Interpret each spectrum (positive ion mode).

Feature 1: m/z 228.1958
tall (>50%) | 95.0860 [C7H11+] 109.1015 [C8H13+]
medium (10-50%) | 55.0552 [C4H7+] 67.0551 [C5H7+] 69.0707 [C5H9+] 81.0705 [C6H9+] 83.0863 [C6H11+] 93.0707 [C7H9+] 97.1018 [C7H13+] 119.0864 [C9H11+] 133.1019 [C10H13+] 175.1486 [C13H19+] 193.1584 [C13H21O+] 212.0652
Result: Ion formula C13H26NO2+; adduct and structure open. (p = 1.00). It comes off at 10.3 min.

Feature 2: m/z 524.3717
tall (>50%) | 104.1074 [C5H14NO+] 184.0733 [C5H15NO4P+]
medium (10-50%) | 86.0971 [C5H12N+] 125.0001 [C2H6O4P+]
short (<10%) | 56.9758 60.0814 [C3H10N+] 64.9937 85.0717 125.9828 362.2802 524.3677 [C26H55NO7P+ (precursor)]
Result: Lipid: LPC 18:0 (C26H54NO7P, [M+H]+). It comes off at 10.3 min.

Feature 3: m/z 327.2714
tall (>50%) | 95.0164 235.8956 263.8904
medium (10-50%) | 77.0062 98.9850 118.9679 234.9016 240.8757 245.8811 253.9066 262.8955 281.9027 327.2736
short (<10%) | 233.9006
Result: No confident match or formula. It comes off at 10.4 min.

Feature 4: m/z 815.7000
tall (>50%) | 184.0734 [C5H15NO4P+]
medium (10-50%) | 86.0970 [C5H12N+] 185.0770
short (<10%) | 60.0816 124.9999 [C2H6O4P+] 186.0773
Result: Fragments are those of a sphingomyelin. Mass fits SM 42:1;O2, C47H95N2O6P, as [M+H]+. It comes off at 10.5 min.

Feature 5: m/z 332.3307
tall (>50%) | 91.0548 [C7H7+] 332.3309 [C23H42N+ (precursor)]
medium (10-50%) | 58.0660 [C3H8N+] 240.2687 [C16H34N+]
short (<10%) | 68.0409 92.0579 113.0084 156.9639 241.2727 248.0336
Result: Benzyl-dimethyl-tetradecylammonium, CCCCCCCCCCCCCC[N+](C)(C)Cc1ccccc1 or a close isomer (C23H42N, [M]+). Likely class: Benzene and substituted derivatives. (p = 0.96). It comes off at 10.5 min.
Chance of each structure for C23H42N [M]+: Benzyl-dimethyl-tetradecylammonium, CCCCCCCCCCCCCC[N+](C)(C)Cc1ccccc1, p=0.50; none of these, p=0.50

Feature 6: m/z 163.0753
tall (>50%) | 105.0340 [C7H5O+]
medium (10-50%) | 72.9378 113.9641 131.9743 163.0753 [C10H11O2+ (precursor)]
short (<10%) | 90.9483 106.0372 107.0860 [C8H11+] 121.1011 121.9567 135.0804
Result: Ion formula C10H11O2+; adduct and structure open. (p = 0.92). It comes off at 10.6 min.
Chance of each structure: Benzoylacetone, CC(=O)CC(=O)c1ccccc1 as [M+H]+, p=0.30; Allyl benzoate, C=CCOC(=O)c1ccccc1 as [M+H]+, p=0.06; 2-hydroxypropyl benzoate, CC(O)COC(=O)c1ccccc1 as [M+H-H2O]+, p=0.05; 3-hydroxypropyl benzoate, O=C(OCCCO)c1ccccc1 as [M+H-H2O]+, p=0.03; none of these, p=0.56

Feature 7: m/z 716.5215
tall (>50%) | 184.0732 [C5H15NO4P+] 575.5025
medium (10-50%) | 57.0707 [C4H9+] 67.0549 [C5H7+] 71.0862 [C5H11+] 81.0705 [C6H9+] 83.0862 [C6H11+] 85.1015 [C6H13+] 86.0969 [C5H12N+] 95.0861 [C7H11+] 109.1016 [C8H13+] 123.1175 [C9H15+] 576.5048
short (<10%) | 93.0701 [C7H9+]
Result: Ion formula C39H75NO8P+; adduct and structure open. Likely class: Glycerophospholipids. (p = 1.00). It comes off at 10.6 min.

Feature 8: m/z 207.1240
tall (>50%) | 115.9644 148.0870 [C8H10N3+] 165.1135 [C8H13N4+]
medium (10-50%) | 83.0610 [C4H7N2+] 84.0453 [C4H6NO+] 124.0871 [C6H10N3+] 133.9749 166.0975 [C8H12N3O+] 207.1250 [C10H15N4O+ (precursor)]
short (<10%) | 116.9727 156.9914 166.1178 184.0007 190.0970
Result: Ion formula C10H15N4O+; adduct and structure open. (p = 0.95). It comes off at 10.7 min.

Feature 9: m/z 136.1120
tall (>50%) | 136.1122 [C9H14N+ (precursor)]
short (<10%) | 52.0688 54.9232 57.0633 67.0549 [C5H7+] 81.0703 [C6H9+] 91.0550 [C7H7+] 93.0701 [C7H9+] 95.0606 95.0861 [C7H11+] 107.0859 [C8H11+] 109.0650 109.1015 [C8H13+] 121.0888 [C8H11N+•]
Result: Ion formula C9H14N+; adduct and structure open. (p = 1.00). It comes off at 10.7 min.

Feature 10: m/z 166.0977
tall (>50%) | 124.0872 [C6H10N3+]
medium (10-50%) | 83.0610 [C4H7N2+] 125.0825 125.0906 166.0975 [C8H12N3O+ (precursor)]
short (<10%) | 59.0613 84.0450 [C4H6NO+] 125.0711 148.0871 [C8H10N3+]
Result: C8H12N3O+; most likely C8H11N3O as [M+H]+. No structure assigned. (p = 0.89). It comes off at 11.1 min.
Chance of each structure for C8H11N3O [M+H]+: N-(2,5-dimethylpyrimidin-4-yl)acetamide, CC(=O)Nc1nc(C)ncc1C (in silico), p=0.09; CC(=O)Nc1cnc(C)nc1C (in silico), p=0.04; CC(=O)Nc1nc(C)cnc1C (in silico), p=0.04; none of these, p=0.83

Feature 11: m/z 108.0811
tall (>50%) | 108.0809 [C7H10N+ (precursor)]
medium (10-50%) | 67.0424 68.0501 [C4H6N+] 80.0500 [C5H6N+] 81.0580
short (<10%) | 66.0345 [C4H4N+] 67.0298 67.0391 67.0550 [C5H7+] 69.0583 81.0457 81.0704 [C6H9+] 82.0658 [C5H8N+] 93.0452
Result: Ion formula C7H10N+; adduct and structure open. (p = 0.99). It comes off at 11.2 min.

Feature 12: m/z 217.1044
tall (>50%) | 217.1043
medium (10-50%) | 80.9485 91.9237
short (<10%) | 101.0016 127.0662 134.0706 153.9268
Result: Not annotated. It comes off at 11.3 min.

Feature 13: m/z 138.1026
tall (>50%) | 138.1026 [C7H12N3+ (precursor)]
medium (10-50%) | 56.0503 [C3H6N+] 96.0814 [C6H10N+] 97.0766 [C5H9N2+] 121.0763 [C7H9N2+]
short (<10%) | 70.0659 [C4H8N+] 80.0502 [C5H6N+] 83.0609 [C4H7N2+] 95.0609 [C5H7N2+] 96.0561 [C4H6N3+] 97.0647 111.0919 [C6H11N2+] 113.9639 122.0717 [C6H8N3+]
Result: Ion formula C7H12N3+; adduct and structure open. (p = 0.99). It comes off at 11.5 min.

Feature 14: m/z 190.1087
tall (>50%) | 149.0824 [C7H9N4+] 190.1080 [C9H12N5+ (precursor)]
medium (10-50%) | 80.0501 [C5H6N+] 107.0608 [C6H7N2+] 108.0562 [C5H6N3+] 110.0714 [C5H8N3+] 122.0717 [C6H8N3+] 132.9877 148.0870 [C8H10N3+] 149.0234 149.0936 150.0896 [C7H10N4+•] 163.0977 [C8H11N4+] 167.0063
Result: Ion formula C9H12N5+; adduct and structure open. (p = 0.97). It comes off at 12.3 min.

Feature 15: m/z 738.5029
tall (>50%) | 120.9663 164.0081 [C2H8NNaO4P+]
medium (10-50%) | 67.0550 [C5H7+] 95.0859 [C7H11+] 575.5012 [C35H68NaO4+] 597.4830
short (<10%) | 55.0549 [C4H7+] 57.0705 [C4H9+] 71.0862 [C5H11+] 81.0701 [C6H9+] 85.1016 [C6H13+] 89.9909 109.1018 [C8H13+] 158.8344
Result: C39H74NNaO8P+; most likely C39H74NO8P as [M+Na]+. No structure assigned. Likely class: Glycerophospholipids. (p = 0.94). It comes off at 13.8 min.

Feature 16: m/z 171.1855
tall (>50%) | 100.1125 [C6H14N+]
medium (10-50%) | 60.0450 69.0706 [C5H9+] 95.0859 116.0708 128.1437 [C8H18N+]
short (<10%) | 55.0551 70.0659 [C4H8N+] 72.0813 [C4H10N+] 74.0607 89.0717 101.1159 111.0810 129.1471
Result: Ion formula C10H23N2+; adduct and structure open. (p = 0.98). It comes off at 13.8 min.

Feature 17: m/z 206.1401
tall (>50%) | 115.9644 124.0871 [C6H10N3+] 148.0869 [C8H10N3+] 165.1135 [C8H13N4+]
medium (10-50%) | 83.0610 [C4H7N2+] 107.0607 [C6H7N2+] 113.9639 133.9748
short (<10%) | 58.0660 [C3H8N+] 59.0612 [C2H7N2+] 131.9744 166.0975 189.1135 [C10H13N4+] 206.1403 [C10H16N5+ (precursor)]
Result: Ion formula C10H16N5+; adduct and structure open. (p = 0.90). It comes off at 13.9 min.

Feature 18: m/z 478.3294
tall (>50%) | 86.0970 [C5H12N+] 478.3292 [C24H49NO6P+ (precursor)]
medium (10-50%) | 125.0002 [C2H6O4P+] 163.0156 [C5H8O4P+] 419.2554
short (<10%) | 57.0708 [C4H9+] 71.0737 71.0863 [C5H11+] 81.0705 83.0863 95.0860 [C7H11+] 109.1015 181.0263 184.0734 [C5H15NO4P+]
Result: [M+H-H2O]+ of LPC 16:0, C24H50NO7P. (p = 0.95). It comes off at 13.9 min.

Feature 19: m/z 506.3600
tall (>50%) | 86.0970 [C5H12N+] 506.3606 [C26H53NO6P+ (precursor)]
medium (10-50%) | 125.0000 [C2H6O4P+] 163.0154 [C5H8O4P+] 447.2860
short (<10%) | 57.0708 [C4H9+] 71.0736 71.0864 [C5H11+] 81.0705 [C6H9+] 95.0862 [C7H11+] 109.1019 [C8H13+] 181.0266 [C5H10O5P+] 184.0741 [C5H15NO4P+] 448.2965
Result: Ion formula C26H53NO6P+; adduct and structure open. Likely class: Glycerophospholipids. (p = 1.00). It comes off at 13.9 min.

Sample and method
Acquired on: Q Exactive
Study design: Serum from mice infected with LCMV was profiled by untargeted LC-MS/MS using an extraction protocol with a No Phree kit.
Method: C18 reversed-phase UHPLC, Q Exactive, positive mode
Run type: blank
Study: Lab Serum Samples - No Phree Kit 020520
Repository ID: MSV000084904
